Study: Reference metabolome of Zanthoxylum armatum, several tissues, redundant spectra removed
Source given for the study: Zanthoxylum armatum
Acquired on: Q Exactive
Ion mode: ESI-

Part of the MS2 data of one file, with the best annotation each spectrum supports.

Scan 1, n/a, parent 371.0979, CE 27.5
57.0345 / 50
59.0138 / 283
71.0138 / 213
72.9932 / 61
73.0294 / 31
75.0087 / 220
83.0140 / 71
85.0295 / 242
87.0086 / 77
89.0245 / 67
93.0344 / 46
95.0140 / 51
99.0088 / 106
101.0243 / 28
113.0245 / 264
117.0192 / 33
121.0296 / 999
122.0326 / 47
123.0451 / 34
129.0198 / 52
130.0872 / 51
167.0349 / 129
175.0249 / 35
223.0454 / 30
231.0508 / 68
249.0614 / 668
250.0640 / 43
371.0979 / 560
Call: Putatively 6-(3-benzoyloxy-2-hydroxypropoxy)-3,4,5-trihydroxyoxane-2-carboxylic acid (C16H20O10, [M-H]-): O=C(OCC(O)COC1OC(C(=O)O)C(O)C(O)C1O)c1ccccc1 Isomers are not excluded. (Organooxygen compounds).
Annotated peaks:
- 57.0345 C3H5O-
- 59.0138 C2H3O2-
- 71.0138 C3H3O2-
- 72.9932 C2HO3-
- 73.0294 C3H5O2-
- 75.0087 C2H3O3-
- 83.0140 C4H3O2-
- 85.0295 C4H5O2-
- 87.0086 C3H3O3-
- 89.0245 C3H5O3-
- 93.0344 C6H5O-
- 95.0140 C5H3O2-
- 99.0088 C4H3O3-
- 113.0245 C5H5O3-
- 117.0192 C4H5O4-
- 121.0296 C7H5O2-
- 129.0198 C5H5O4-
- 175.0249 C6H7O6-
- 231.0508 C9H11O7-
- 249.0614 C9H13O8-
- 371.0979 precursor

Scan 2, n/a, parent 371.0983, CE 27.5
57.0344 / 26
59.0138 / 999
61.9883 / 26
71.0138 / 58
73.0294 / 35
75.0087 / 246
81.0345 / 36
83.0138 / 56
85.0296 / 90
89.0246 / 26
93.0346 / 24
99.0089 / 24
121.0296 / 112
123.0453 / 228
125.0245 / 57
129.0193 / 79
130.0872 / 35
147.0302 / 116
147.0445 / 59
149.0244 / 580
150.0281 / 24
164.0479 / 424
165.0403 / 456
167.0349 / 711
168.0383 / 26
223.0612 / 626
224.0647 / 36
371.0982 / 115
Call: Ion C16H19O10-, likely [M-H]- of C16H20O10; structure open. (p = 0.94).
Annotated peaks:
- 59.0138 C2H3O2-
- 71.0138 C3H3O2-
- 75.0087 C2H3O3-
- 83.0138 C4H3O2-
- 85.0296 C4H5O2-
- 121.0296 C7H5O2-
- 123.0453 C7H7O2-
- 125.0245 C6H5O3-
- 129.0193 C5H5O4-
- 147.0302 C5H7O5-
- 149.0244 C8H5O3-
- 164.0479 C9H8O3-•
- 165.0403 C5H9O6-
- 167.0349 C8H7O4-
- 223.0612 C11H11O5-
- 371.0982 precursor

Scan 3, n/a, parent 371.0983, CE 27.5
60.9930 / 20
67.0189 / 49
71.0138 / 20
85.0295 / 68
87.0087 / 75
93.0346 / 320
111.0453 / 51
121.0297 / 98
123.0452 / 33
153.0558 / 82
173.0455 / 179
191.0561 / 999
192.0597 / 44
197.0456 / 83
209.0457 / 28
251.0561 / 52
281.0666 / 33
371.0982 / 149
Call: Ion C16H19O10-, likely [M-H]- of C16H20O10; structure open. Likely class: Organooxygen compounds. (p = 1.00).
Annotated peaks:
- 67.0189 C4H3O-
- 85.0295 C4H5O2-
- 87.0087 C3H3O3-
- 93.0346 C6H5O-
- 111.0453 C6H7O2-
- 121.0297 C7H5O2-
- 153.0558 C8H9O3-
- 173.0455 C7H9O5-
- 191.0561 C7H11O6-
- 197.0456 C9H9O5-
- 251.0561 C12H11O6-
- 371.0982 precursor
Chance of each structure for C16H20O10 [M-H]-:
- 0.08 COc1cc(C(=O)OC2(C(=O)O)CC(O)C(O)C(O)C2)cc(OC)c1O
- 0.03 COc1cc(C(=O)OC2CC(O)(C(=O)O)CC(O)C2O)cc(OC)c1O (in silico)
- 0.89 not listed

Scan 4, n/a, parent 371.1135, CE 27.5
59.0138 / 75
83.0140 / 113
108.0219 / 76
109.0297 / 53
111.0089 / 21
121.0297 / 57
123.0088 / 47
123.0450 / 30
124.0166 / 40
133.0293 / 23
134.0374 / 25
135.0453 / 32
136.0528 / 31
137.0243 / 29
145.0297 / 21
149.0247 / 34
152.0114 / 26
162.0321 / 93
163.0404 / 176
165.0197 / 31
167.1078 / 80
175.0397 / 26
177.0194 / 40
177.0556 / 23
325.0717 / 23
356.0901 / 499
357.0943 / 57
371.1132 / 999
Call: Ion C20H19O7-, likely [M-H]- of C20H20O7; structure open. (p = 0.98).
Annotated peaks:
- 59.0138 C2H3O2-
- 83.0140 C4H3O2-
- 108.0219 C6H4O2-•
- 109.0297 C6H5O2-
- 111.0089 C5H3O3-
- 121.0297 C7H5O2-
- 123.0450 C7H7O2-
- 133.0293 C8H5O2-
- 135.0453 C8H7O2-
- 137.0243 C7H5O3-
- 145.0297 C9H5O2-
- 149.0247 C8H5O3-
- 162.0321 C9H6O3-•
- 163.0404 C9H7O3-
- 165.0197 C8H5O4-
- 175.0397 C10H7O3-
- 177.0194 C9H5O4-
- 177.0556 C10H9O3-
- 325.0717 C18H13O6-
- 356.0901 C19H16O7-•
- 371.1132 precursor

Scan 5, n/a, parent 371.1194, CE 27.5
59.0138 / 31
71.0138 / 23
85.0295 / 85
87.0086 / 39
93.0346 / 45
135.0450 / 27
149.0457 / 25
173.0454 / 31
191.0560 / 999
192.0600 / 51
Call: Ion C13H23O12-, likely [M-H]- of C13H24O12; structure open. Likely class: Organooxygen compounds. (p = 0.94).
Annotated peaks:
- 85.0295 C4H5O2-
- 93.0346 C6H5O-
- 191.0560 C7H11O6-

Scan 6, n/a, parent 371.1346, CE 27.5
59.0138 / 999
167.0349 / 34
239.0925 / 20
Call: Tentative composition C17H23O9-. (p = 0.72).
Annotated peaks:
- 59.0138 C2H3O2-
Chance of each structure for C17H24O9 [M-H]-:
- 0.17 Syringin, COc1cc(C=CCO)cc(OC)c1OC1OC(CO)C(O)C(O)C1O
- 0.83 not listed

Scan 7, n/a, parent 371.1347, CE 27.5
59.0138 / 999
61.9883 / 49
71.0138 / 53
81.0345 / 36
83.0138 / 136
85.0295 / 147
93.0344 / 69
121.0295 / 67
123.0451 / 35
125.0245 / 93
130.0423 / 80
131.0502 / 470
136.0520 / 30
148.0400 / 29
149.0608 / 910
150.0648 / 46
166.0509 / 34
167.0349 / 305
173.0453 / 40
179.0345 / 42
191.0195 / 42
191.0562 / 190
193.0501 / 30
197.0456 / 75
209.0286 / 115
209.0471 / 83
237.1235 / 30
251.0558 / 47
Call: Ion formula C17H23O9-; adduct and structure open. (p = 1.00).
Annotated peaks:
- 59.0138 C2H3O2-
- 71.0138 C3H3O2-
- 83.0138 C4H3O2-
- 85.0295 C4H5O2-
- 93.0344 C6H5O-
- 121.0295 C7H5O2-
- 125.0245 C6H5O3-
- 131.0502 C9H7O-
- 149.0608 C9H9O2-
- 167.0349 C8H7O4-
- 173.0453 C7H9O5-
- 179.0345 C9H7O4-
- 191.0195 C6H7O7-
- 191.0562 C7H11O6-
- 197.0456 C9H9O5-
- 251.0558 C12H11O6-
Chance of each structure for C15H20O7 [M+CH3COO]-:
- 0.25 OCC=Cc1ccc(OC2OC(CO)C(O)C(O)C2O)cc1
- 0.75 not listed

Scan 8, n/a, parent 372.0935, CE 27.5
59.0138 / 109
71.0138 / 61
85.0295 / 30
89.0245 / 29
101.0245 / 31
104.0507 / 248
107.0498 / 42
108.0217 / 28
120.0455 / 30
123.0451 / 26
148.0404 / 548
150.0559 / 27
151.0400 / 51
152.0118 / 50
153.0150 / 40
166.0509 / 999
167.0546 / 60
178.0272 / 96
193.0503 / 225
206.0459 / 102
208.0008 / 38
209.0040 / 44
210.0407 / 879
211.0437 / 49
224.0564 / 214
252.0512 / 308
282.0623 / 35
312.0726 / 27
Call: Ion C15H18NO10-, likely [M-H]- of C15H19NO10; structure open. (p = 0.91).
Annotated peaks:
- 59.0138 C2H3O2-
- 71.0138 C3H3O2-
- 104.0507 C7H6N-
- 107.0498 C7H7O-
- 148.0404 C8H6NO2-
- 151.0400 C8H7O3-
- 166.0509 C8H8NO3-
- 193.0503 C10H9O4-
- 206.0459 C10H8NO4-
- 210.0407 C9H8NO5-
- 224.0564 C10H10NO5-
- 252.0512 C11H10NO6-

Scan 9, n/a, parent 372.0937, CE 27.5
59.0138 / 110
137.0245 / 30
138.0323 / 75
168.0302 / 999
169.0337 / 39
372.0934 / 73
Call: Tentative composition C15H18NO10-. (p = 0.51).
Annotated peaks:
- 59.0138 C2H3O2-
- 168.0302 C7H6NO4-
- 372.0934 precursor
Chance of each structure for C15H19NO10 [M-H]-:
- 0.46 CC(=O)OC1C(OC(C)=O)C2COC(=O)N2C(OC(C)=O)C1OC(C)=O
- 0.54 not listed

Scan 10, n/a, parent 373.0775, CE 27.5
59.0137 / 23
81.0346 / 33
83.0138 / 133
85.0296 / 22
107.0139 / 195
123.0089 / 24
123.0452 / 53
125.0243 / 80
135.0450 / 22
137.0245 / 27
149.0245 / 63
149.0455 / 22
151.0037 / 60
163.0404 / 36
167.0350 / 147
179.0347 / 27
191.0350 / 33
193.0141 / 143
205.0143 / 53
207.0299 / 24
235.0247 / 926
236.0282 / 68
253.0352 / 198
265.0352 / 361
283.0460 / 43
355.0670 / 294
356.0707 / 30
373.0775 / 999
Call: Ion C15H17O11-, likely [M-H]- of C15H18O11; structure open. (p = 0.99).
Annotated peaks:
- 83.0138 C4H3O2-
- 123.0452 C7H7O2-
- 125.0243 C6H5O3-
- 149.0245 C8H5O3-
- 167.0350 C8H7O4-
- 193.0141 C9H5O5-
- 235.0247 C11H7O6-
- 253.0352 C11H9O7-
- 265.0352 C12H9O7-
- 283.0460 C12H11O8-
- 355.0670 C15H15O10-
- 373.0775 precursor

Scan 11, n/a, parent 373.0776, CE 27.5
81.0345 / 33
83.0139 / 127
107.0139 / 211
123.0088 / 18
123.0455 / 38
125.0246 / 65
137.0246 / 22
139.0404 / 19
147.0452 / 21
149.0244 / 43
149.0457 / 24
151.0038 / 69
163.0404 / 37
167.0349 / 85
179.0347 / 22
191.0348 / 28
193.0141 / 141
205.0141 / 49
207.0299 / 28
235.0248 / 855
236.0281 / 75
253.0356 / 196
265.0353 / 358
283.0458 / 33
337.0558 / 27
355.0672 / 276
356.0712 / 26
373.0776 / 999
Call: Ion C15H17O11-, likely [M-H]- of C15H18O11; structure open. (p = 0.99).
Annotated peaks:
- 83.0139 C4H3O2-
- 123.0455 C7H7O2-
- 125.0246 C6H5O3-
- 149.0244 C8H5O3-
- 163.0404 C9H7O3-
- 167.0349 C8H7O4-
- 193.0141 C9H5O5-
- 235.0248 C11H7O6-
- 253.0356 C11H9O7-
- 265.0353 C12H9O7-
- 355.0672 C15H15O10-
- 373.0776 precursor

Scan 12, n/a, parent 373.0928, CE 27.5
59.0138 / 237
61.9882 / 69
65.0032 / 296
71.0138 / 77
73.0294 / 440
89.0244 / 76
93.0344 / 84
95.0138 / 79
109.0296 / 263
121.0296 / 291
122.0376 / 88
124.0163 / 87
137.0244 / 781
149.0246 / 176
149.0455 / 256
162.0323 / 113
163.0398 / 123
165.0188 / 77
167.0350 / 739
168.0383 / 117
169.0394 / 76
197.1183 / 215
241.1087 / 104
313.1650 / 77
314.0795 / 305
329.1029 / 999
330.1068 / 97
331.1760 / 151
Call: Ion formula C19H17O8-; adduct and structure open. (p = 0.97).
Annotated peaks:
- 59.0138 C2H3O2-
- 65.0032 C4HO-
- 71.0138 C3H3O2-
- 73.0294 C3H5O2-
- 89.0244 C3H5O3-
- 93.0344 C6H5O-
- 95.0138 C5H3O2-
- 109.0296 C6H5O2-
- 121.0296 C7H5O2-
- 137.0244 C7H5O3-
- 149.0246 C8H5O3-
- 149.0455 C5H9O5-
- 162.0323 C9H6O3-•
- 163.0398 C9H7O3-
- 165.0188 C8H5O4-
- 167.0350 C8H7O4-
- 314.0795 C17H14O6-•
- 329.1029 C18H17O6-

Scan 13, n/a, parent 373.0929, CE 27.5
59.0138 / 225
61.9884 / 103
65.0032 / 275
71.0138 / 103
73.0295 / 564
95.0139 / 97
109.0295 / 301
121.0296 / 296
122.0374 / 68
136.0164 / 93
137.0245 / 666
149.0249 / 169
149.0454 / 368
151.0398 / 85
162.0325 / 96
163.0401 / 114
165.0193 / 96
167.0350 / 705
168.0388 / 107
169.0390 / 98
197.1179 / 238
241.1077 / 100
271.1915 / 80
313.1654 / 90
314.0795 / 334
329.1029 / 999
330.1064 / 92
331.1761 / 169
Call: Ion formula C19H17O8-; adduct and structure open. (p = 0.97).
Annotated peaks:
- 59.0138 C2H3O2-
- 65.0032 C4HO-
- 71.0138 C3H3O2-
- 73.0295 C3H5O2-
- 95.0139 C5H3O2-
- 109.0295 C6H5O2-
- 121.0296 C7H5O2-
- 137.0245 C7H5O3-
- 149.0249 C8H5O3-
- 149.0454 C5H9O5-
- 151.0398 C8H7O3-
- 163.0401 C9H7O3-
- 165.0193 C8H5O4-
- 167.0350 C8H7O4-
- 314.0795 C17H14O6-•
- 329.1029 C18H17O6-

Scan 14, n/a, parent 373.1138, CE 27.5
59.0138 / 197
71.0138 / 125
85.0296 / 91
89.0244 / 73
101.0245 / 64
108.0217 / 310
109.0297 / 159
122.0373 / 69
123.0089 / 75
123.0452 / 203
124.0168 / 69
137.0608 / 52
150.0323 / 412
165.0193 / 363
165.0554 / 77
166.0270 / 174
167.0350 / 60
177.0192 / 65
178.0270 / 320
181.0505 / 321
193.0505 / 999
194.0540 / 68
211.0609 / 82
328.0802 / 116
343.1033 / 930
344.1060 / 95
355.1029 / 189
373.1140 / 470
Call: Ion C16H21O10-, likely [M-H]- of C16H22O10; structure open. (p = 1.00).
Annotated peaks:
- 59.0138 C2H3O2-
- 71.0138 C3H3O2-
- 85.0296 C4H5O2-
- 89.0244 C3H5O3-
- 101.0245 C4H5O3-
- 108.0217 C6H4O2-•
- 109.0297 C6H5O2-
- 123.0452 C7H7O2-
- 137.0608 C8H9O2-
- 150.0323 C8H6O3-•
- 165.0193 C8H5O4-
- 165.0554 C9H9O3-
- 166.0270 C8H6O4-•
- 167.0350 C8H7O4-
- 177.0192 C9H5O4-
- 178.0270 C9H6O4-•
- 181.0505 C9H9O4-
- 193.0505 C10H9O4-
- 211.0609 C10H11O5-
- 328.0802 C14H16O9-•
- 343.1033 C15H19O9-
- 373.1140 precursor
Chance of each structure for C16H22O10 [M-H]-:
- 0.18 COc1cc(C(=O)C(CO)OC2OC(CO)C(O)C(O)C2O)ccc1O (in silico)
- 0.82 not listed

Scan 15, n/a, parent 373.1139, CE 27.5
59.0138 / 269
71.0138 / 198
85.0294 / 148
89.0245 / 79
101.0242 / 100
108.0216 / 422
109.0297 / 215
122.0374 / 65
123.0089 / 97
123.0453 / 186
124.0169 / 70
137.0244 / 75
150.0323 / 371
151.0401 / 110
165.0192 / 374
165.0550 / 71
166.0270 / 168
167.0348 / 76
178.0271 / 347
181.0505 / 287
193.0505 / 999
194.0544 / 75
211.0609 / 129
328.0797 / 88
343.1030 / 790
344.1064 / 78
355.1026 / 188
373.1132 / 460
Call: Ion C16H21O10-, likely [M-H]- of C16H22O10; structure open. (p = 1.00).
Annotated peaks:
- 59.0138 C2H3O2-
- 71.0138 C3H3O2-
- 85.0294 C4H5O2-
- 89.0245 C3H5O3-
- 101.0242 C4H5O3-
- 108.0216 C6H4O2-•
- 109.0297 C6H5O2-
- 123.0453 C7H7O2-
- 137.0244 C7H5O3-
- 150.0323 C8H6O3-•
- 151.0401 C8H7O3-
- 165.0192 C8H5O4-
- 166.0270 C8H6O4-•
- 167.0348 C8H7O4-
- 178.0271 C9H6O4-•
- 181.0505 C9H9O4-
- 193.0505 C10H9O4-
- 211.0609 C10H11O5-
- 373.1132 precursor
Chance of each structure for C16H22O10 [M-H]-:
- 0.18 COc1cc(C(=O)C(CO)OC2OC(CO)C(O)C(O)C2O)ccc1O (in silico)
- 0.82 not listed

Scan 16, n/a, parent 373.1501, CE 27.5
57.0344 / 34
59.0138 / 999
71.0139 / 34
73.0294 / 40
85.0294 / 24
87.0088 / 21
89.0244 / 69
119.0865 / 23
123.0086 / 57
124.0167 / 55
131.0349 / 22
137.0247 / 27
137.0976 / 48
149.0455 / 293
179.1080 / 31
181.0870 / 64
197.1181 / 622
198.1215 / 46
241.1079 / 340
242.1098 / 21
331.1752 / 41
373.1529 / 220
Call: Ion C17H25O9-, likely [M-H]- of C17H26O9; structure open. (p = 0.98).
Annotated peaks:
- 59.0138 C2H3O2-
- 73.0294 C3H5O2-
- 89.0244 C3H5O3-
- 137.0976 C9H13O-
- 149.0455 C5H9O5-
- 181.0870 C10H13O3-
- 197.1181 C11H17O3-
- 241.1079 C12H17O5-
- 373.1529 precursor
Chance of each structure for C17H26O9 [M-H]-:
- 0.07 CC(=CC=CCC(C)C(O)CC(=O)O)C(=O)OCC(O)C(O)C(=O)CO (in silico)
- 0.07 CC(=CC=CCC(C)C(O)CC(=O)O)C(=O)OC1OCC(O)C(O)C1O (in silico)
- 0.86 not listed

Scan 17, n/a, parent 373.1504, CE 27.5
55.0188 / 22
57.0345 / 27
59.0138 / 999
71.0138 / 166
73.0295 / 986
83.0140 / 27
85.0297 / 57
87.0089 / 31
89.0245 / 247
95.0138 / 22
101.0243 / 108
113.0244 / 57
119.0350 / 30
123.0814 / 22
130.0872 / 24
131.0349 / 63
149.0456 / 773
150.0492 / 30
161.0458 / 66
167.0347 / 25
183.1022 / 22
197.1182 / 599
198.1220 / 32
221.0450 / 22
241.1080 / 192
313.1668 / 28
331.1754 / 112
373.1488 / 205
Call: Ion C17H25O9-, likely [M-H]- of C17H26O9; structure open. (p = 0.94).
Annotated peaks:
- 59.0138 C2H3O2-
- 71.0138 C3H3O2-
- 73.0295 C3H5O2-
- 85.0297 C4H5O2-
- 89.0245 C3H5O3-
- 101.0243 C4H5O3-
- 113.0244 C5H5O3-
- 131.0349 C5H7O4-
- 149.0456 C5H9O5-
- 161.0458 C6H9O5-
- 197.1182 C11H17O3-
- 241.1080 C12H17O5-
- 373.1488 precursor
Chance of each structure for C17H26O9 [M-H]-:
- 0.07 CC(=CC=CCC(C)C(O)CC(=O)O)C(=O)OCC(O)C(O)C(=O)CO (in silico)
- 0.07 CC(=CC=CCC(C)C(O)CC(=O)O)C(=O)OC1OCC(O)C(O)C1O (in silico)
- 0.86 not listed

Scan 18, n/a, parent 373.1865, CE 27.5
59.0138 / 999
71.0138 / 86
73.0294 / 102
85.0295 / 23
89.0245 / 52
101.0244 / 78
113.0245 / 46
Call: Ion C18H29O8-, likely [M-H]- of C18H30O8; structure open. (p = 0.96).
Annotated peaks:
- 59.0138 C2H3O2-
- 71.0138 C3H3O2-
- 73.0294 C3H5O2-
- 89.0245 C3H5O3-
- 101.0244 C4H5O3-
- 113.0245 C5H5O3-

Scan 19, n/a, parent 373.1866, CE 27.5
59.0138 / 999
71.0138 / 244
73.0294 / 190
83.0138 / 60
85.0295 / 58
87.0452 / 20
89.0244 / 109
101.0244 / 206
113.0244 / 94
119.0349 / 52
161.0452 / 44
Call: [M-H]- of 2-[2-[(Z)-pent-2-enyl]-3-[3,4,5-trihydroxy-6-(hydroxymethyl)oxan-2-yl]oxycyclopentyl]acetic acid (C18H30O8); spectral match. CCC=CCC1C(CC(=O)O)CCC1OC1OC(CO)C(O)C(O)C1O Regioisomers cannot be ruled out by MS2. Compound class: Fatty Acyls.
Annotated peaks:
- 59.0138 C2H3O2-
- 71.0138 C3H3O2-
- 73.0294 C3H5O2-
- 83.0138 C4H3O2-
- 85.0295 C4H5O2-
- 89.0244 C3H5O3-
- 101.0244 C4H5O3-
- 113.0244 C5H5O3-
- 119.0349 C4H7O4-

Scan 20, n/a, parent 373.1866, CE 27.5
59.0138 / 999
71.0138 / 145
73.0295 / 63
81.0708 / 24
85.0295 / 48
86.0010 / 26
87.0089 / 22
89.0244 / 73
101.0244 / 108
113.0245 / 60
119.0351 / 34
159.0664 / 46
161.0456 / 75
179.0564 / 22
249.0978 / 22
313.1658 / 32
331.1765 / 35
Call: Ion C18H29O8-, likely [M-H]- of C18H30O8; structure open. (p = 0.95).
Annotated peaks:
- 59.0138 C2H3O2-
- 71.0138 C3H3O2-
- 73.0295 C3H5O2-
- 85.0295 C4H5O2-
- 89.0244 C3H5O3-
- 101.0244 C4H5O3-
- 113.0245 C5H5O3-
- 159.0664 C7H11O4-
- 161.0456 C6H9O5-
